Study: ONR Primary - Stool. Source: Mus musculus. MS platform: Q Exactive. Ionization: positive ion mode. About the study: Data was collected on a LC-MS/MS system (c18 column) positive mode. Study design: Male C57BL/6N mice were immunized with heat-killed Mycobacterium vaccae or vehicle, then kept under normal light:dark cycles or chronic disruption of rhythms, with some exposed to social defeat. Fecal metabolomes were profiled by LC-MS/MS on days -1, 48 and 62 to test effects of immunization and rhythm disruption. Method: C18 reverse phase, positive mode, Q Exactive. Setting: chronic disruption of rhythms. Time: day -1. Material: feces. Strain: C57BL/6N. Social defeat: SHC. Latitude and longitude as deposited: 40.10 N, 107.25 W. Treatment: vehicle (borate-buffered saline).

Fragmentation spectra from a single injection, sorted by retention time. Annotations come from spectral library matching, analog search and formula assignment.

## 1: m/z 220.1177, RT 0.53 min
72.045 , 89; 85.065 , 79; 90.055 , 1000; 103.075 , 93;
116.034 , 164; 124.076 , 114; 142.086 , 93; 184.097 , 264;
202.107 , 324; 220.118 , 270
Putatively pantothenic acid (C9H17NO5, [M+H]+): CC(C)(CO)C(O)C(=O)NCCC(=O)O.
Assigned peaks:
  m/z 220.118 C9H18NO5+ (precursor)
  m/z 202.107 C9H16NO4+ loss of H2O
  m/z 184.097 C9H14NO3+ loss of 2 H2O
  m/z 142.086 C7H12NO2+ loss of C2H6O3
  m/z 124.076 C7H10NO+ loss of C2H8O4
  m/z 116.034 C4H6NO3+ from *C(=O)NCCC(=O)O
  m/z 103.075 C5H11O2+ from *C(O)C(C)(C)CO
  m/z 90.055 C3H8NO2+
  m/z 85.065 C5H9O+
  m/z 72.045 C3H6NO+

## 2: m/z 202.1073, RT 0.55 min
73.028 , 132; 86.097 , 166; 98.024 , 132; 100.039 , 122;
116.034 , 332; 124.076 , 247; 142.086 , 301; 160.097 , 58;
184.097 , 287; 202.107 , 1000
Ion formula C9H16NO4+; adduct and structure open. Likely class: Organooxygen compounds. Confidence 1.00.
Assigned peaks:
  m/z 202.107 C9H16NO4+ (precursor)
  m/z 184.097 C9H14NO3+ loss of H2O
  m/z 160.097 C7H14NO3+ loss of C2H2O
  m/z 142.086 C7H12NO2+ loss of C2H4O2
  m/z 124.076 C7H10NO+ loss of C2H6O3
  m/z 116.034 C4H6NO3+ loss of C5H10O
  m/z 100.039 C4H6NO2+
  m/z 98.024 C4H4NO2+
  m/z 86.097 C5H12N+
  m/z 73.028 C3H5O2+

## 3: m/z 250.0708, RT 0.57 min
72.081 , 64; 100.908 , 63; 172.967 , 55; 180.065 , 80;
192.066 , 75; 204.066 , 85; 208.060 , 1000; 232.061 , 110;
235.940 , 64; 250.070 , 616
Likely formula C12H11NO5 ([M+H]+, ion C12H12NO5+). Confidence 0.82.
Assigned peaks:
  m/z 250.070 C12H12NO5+ (precursor)
  m/z 232.061 C12H10NO4+ loss of H2O
  m/z 208.060 C10H10NO4+ loss of C2H2O
  m/z 204.066 C11H10NO3+ loss of CH2O2
  m/z 192.066 C10H10NO3+ loss of C2H2O2
  m/z 180.065 C9H10NO3+ loss of C3H2O2

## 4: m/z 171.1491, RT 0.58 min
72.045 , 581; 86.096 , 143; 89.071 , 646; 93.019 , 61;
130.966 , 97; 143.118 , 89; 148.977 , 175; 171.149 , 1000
Likely formula C9H18N2O ([M+H]+, ion C9H19N2O+). Confidence 0.94.
Assigned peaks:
  m/z 171.149 C9H19N2O+ (precursor)
  m/z 143.118 C7H15N2O+ loss of C2H4
  m/z 89.071 C3H9N2O+ loss of C6H10
  m/z 86.096 C5H12N+ loss of C4H7NO
  m/z 72.045 C3H6NO+ loss of C6H13N
Chance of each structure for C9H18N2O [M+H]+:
  26% 3-Cyclohexyl-1,1-dimethylurea, CN(C)C(=O)NC1CCCCC1
  74% something else

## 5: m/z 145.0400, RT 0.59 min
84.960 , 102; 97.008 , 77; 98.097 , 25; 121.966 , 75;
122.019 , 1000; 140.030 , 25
No annotation.

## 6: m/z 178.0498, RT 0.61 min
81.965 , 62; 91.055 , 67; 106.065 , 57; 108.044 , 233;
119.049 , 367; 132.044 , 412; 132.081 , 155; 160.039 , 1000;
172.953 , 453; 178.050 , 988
Ion formula C9H8NO3+; adduct and structure open. Confidence 1.00.
Assigned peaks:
  m/z 178.050 C9H8NO3+ (precursor)
  m/z 160.039 C9H6NO2+ loss of H2O
  m/z 132.044 C8H6NO+ loss of CH2O2
  m/z 119.049 C8H7O+ loss of CHNO2
  m/z 108.044 C6H6NO+ loss of C3H2O2
  m/z 106.065 C7H8N+ loss of C2O3
  m/z 91.055 C7H7+ loss of C2HNO3

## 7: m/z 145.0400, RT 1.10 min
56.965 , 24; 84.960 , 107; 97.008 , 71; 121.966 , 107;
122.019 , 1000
Unknown.

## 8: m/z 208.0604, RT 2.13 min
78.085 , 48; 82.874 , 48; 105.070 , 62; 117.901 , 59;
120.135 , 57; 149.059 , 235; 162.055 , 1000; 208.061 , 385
Likely formula C10H9NO4 ([M+H]+, ion C10H10NO4+). Confidence 0.71.
Assigned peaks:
  m/z 208.061 C10H10NO4+ (precursor)
  m/z 162.055 C9H8NO2+ loss of CH2O2
  m/z 149.059 C9H9O2+ loss of CHNO2
  m/z 105.070 C8H9+

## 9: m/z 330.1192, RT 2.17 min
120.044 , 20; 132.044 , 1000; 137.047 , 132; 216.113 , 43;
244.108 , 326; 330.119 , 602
C15H16N5O4+ fits the precursor and fragments; [M+H]+ of C15H15N5O4. Structure not assigned.
Assigned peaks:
  m/z 330.119 C15H16N5O4+ (precursor)
  m/z 244.108 C13H14N3O2+ loss of C2H2N2O2
  m/z 216.113 C12H14N3O+
  m/z 137.047 C7H7NO2+•
  m/z 132.044 C8H6NO+

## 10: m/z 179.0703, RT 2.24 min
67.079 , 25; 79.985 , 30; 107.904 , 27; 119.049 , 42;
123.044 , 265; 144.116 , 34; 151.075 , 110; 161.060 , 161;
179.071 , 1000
Likely formula C10H10O3 ([M+H]+, ion C10H11O3+). Confidence 0.91.
Assigned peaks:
  m/z 179.071 C10H11O3+ (precursor)
  m/z 161.060 C10H9O2+ loss of H2O
  m/z 151.075 C9H11O2+ loss of CO
  m/z 123.044 C7H7O2+ loss of C3H4O
  m/z 119.049 C8H7O+ loss of C2H4O2
Chance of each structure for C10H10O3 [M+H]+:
  17% 5,6-dihydroxy-2-methyl-2,3-dihydroinden-1-one, CC1Cc2cc(O)c(O)cc2C1=O
  4% 3-(3,4-dihydroxyphenyl)-2-methylprop-2-enal, CC(C=O)=Cc1ccc(O)c(O)c1
  3% 6,7-dihydroxy-3,4-dihydro-2H-naphthalen-1-one, O=C1CCCc2cc(O)c(O)cc21
  76% something else

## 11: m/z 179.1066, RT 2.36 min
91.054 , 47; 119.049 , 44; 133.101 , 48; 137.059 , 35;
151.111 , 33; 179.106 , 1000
Likely formula C11H14O2 ([M+H]+, ion C11H15O2+). Confidence 0.90.
Assigned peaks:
  m/z 179.106 C11H15O2+ (precursor)
  m/z 151.111 C10H15O+ loss of CO
  m/z 133.101 C10H13+ loss of CH2O2
  m/z 119.049 C8H7O+ loss of C3H8O
  m/z 91.054 C7H7+ loss of C4H8O2
Chance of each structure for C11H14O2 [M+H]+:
  6% Nocapyrone F, CCC=C(C)c1ccc(C)c(=O)o1
  5% Propyl phenylacetate, CCCOC(=O)Cc1ccccc1
  89% something else

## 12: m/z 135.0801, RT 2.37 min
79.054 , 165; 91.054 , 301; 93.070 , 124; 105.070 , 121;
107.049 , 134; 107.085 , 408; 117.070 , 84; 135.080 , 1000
Ion formula C9H11O+; adduct and structure open. Confidence 1.00.
Assigned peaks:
  m/z 135.080 C9H11O+ (precursor)
  m/z 117.070 C9H9+ loss of H2O
  m/z 107.085 C8H11+ loss of CO
  m/z 107.049 C7H7O+ loss of C2H4
  m/z 105.070 C8H9+ loss of CH2O
  m/z 93.070 C7H9+ loss of C2H2O
  m/z 91.054 C7H7+ loss of C2H4O
  m/z 79.054 C6H7+ loss of C3H4O

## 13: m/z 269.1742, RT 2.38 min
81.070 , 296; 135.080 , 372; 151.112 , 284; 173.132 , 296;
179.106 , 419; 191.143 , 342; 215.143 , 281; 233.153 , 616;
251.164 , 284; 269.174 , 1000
Likely formula C15H24O4 ([M+H]+, ion C15H25O4+). Confidence 0.89.
Assigned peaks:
  m/z 269.174 C15H25O4+ (precursor)
  m/z 251.164 C15H23O3+ loss of H2O
  m/z 233.153 C15H21O2+ loss of 2 H2O
  m/z 215.143 C15H19O+ loss of 3 H2O
  m/z 191.143 C13H19O+ loss of C2H6O3
  m/z 179.106 C11H15O2+ loss of C4H10O2
  m/z 173.132 C13H17+ loss of C2H8O4
  m/z 151.112 C10H15O+
  m/z 135.080 C9H11O+
  m/z 81.070 C6H9+
Chance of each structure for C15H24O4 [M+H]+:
  10% Deoxydihydro-artemisinin, CC1CCC2C(C)C(O)OC3OC4(C)CCC1C32O4
  3% CC1CCC2C(C)COC3OC4(C)CCC1C32OO4
  87% something else

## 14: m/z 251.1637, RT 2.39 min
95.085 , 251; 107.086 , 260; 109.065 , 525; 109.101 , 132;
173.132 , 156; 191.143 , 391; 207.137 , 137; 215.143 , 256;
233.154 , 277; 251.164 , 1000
Ion formula C15H23O3+; adduct and structure open. Confidence 1.00.
Assigned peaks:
  m/z 251.164 C15H23O3+ (precursor)
  m/z 233.154 C15H21O2+ loss of H2O
  m/z 215.143 C15H19O+ loss of 2 H2O
  m/z 207.137 C13H19O2+ loss of C2H4O
  m/z 191.143 C13H19O+ loss of C2H4O2
  m/z 173.132 C13H17+ loss of C2H6O3
  m/z 109.101 C8H13+
  m/z 109.065 C7H9O+
  m/z 107.086 C8H11+
  m/z 95.085 C7H11+

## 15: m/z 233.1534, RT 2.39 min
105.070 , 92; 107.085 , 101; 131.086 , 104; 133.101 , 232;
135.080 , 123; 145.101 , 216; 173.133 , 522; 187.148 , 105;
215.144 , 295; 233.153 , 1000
Ion formula C15H21O2+; adduct and structure open. Confidence 0.99.
Assigned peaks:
  m/z 233.153 C15H21O2+ (precursor)
  m/z 215.144 C15H19O+ loss of H2O
  m/z 187.148 C14H19+ loss of CH2O2
  m/z 173.133 C13H17+ loss of C2H4O2
  m/z 145.101 C11H13+ loss of C4H8O2
  m/z 135.080 C9H11O+ loss of C6H10O
  m/z 133.101 C10H13+
  m/z 131.086 C10H11+
  m/z 107.085 C8H11+
  m/z 105.070 C8H9+

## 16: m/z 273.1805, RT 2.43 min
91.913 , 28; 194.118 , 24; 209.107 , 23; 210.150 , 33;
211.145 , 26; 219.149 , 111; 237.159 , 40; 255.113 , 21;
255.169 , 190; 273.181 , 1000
Ion formula C13H25N2O4+; adduct and structure open. Confidence 0.99.
Assigned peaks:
  m/z 273.181 C13H25N2O4+ (precursor)
  m/z 255.169 C13H23N2O3+ loss of H2O
  m/z 237.159 C13H21N2O2+ loss of 2 H2O
  m/z 219.149 C13H19N2O+ loss of 3 H2O
  m/z 210.150 C12H20NO2+ loss of CH5NO2
  m/z 194.118 C11H16NO2+ loss of C2H9NO2

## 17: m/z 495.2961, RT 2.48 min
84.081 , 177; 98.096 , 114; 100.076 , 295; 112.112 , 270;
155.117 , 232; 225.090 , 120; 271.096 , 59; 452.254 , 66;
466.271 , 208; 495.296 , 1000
Likely formula C28H38N4O4 ([M+H]+, ion C28H39N4O4+). Likely class: Macrolactams. Confidence 0.93.
Assigned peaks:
  m/z 495.296 C28H39N4O4+ (precursor)
  m/z 466.271 C27H36N3O4+ loss of CH3N
  m/z 452.254 C26H34N3O4+ loss of C2H5N
  m/z 271.096 C16H15O4+
  m/z 225.090 C15H13O2+
  m/z 155.117 C8H15N2O+
  m/z 112.112 C7H14N+
  m/z 100.076 C5H10NO+
  m/z 98.096 C6H12N+
  m/z 84.081 C5H10N+
Chance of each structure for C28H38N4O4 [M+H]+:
  17% O=C1CC2NCCCNCCCCN(CCCN1)C(=O)CCc1ccc(O)c(c1)Oc1ccc2cc1 (in silico)
  3% O=C1CC2NCCCNCCCCN(CCCN1)C(=O)C(Cc1ccc(O)cc1)c1cc2ccc1O (in silico)
  80% something else

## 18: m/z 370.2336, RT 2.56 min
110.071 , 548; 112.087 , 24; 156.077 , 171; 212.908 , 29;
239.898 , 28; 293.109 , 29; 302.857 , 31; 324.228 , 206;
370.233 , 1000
Tentative composition C18H32N3O5+. Confidence 0.84.
Assigned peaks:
  m/z 370.233 C18H32N3O5+ (precursor)
  m/z 324.228 C17H30N3O3+ loss of CH2O2
  m/z 156.077 C6H10N3O2+
  m/z 112.087 C5H10N3+
  m/z 110.071 C5H8N3+

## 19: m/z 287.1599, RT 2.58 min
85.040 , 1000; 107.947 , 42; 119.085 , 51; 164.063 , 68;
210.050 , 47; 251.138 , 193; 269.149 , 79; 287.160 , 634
Likely formula C13H22N2O5 ([M+H]+, ion C13H23N2O5+). Confidence 0.82.
Assigned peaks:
  m/z 287.160 C13H23N2O5+ (precursor)
  m/z 269.149 C13H21N2O4+ loss of H2O
  m/z 251.138 C13H19N2O3+ loss of 2 H2O
  m/z 119.085 C9H11+
  m/z 85.040 C3H5N2O+
Chance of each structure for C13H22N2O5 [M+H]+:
  13% O=C(O)CCCCCCCC(C(=O)O)C1CNC(=O)N1 (in silico)
  87% something else

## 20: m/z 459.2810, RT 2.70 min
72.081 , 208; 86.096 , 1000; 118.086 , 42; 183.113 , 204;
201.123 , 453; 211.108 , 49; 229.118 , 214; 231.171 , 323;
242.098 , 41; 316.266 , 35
Likely formula C21H38N4O7 ([M+H]+, ion C21H39N4O7+). Confidence 0.97.
Assigned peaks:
  m/z 242.098 C6H16N3O7+
  m/z 231.171 C11H23N2O3+
  m/z 229.118 C10H17N2O4+
  m/z 211.108 C10H15N2O3+
  m/z 201.123 C9H17N2O3+
  m/z 183.113 C9H15N2O2+
  m/z 118.086 C5H12NO2+
  m/z 86.096 C5H12N+
  m/z 72.081 C4H10N+
Chance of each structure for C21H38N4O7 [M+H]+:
  16% CC(C)CC(NC(=O)C(NC(=O)C(N)CCC(=O)O)C(C)C)C(=O)NC(C(=O)O)C(C)C (in silico)
  84% something else
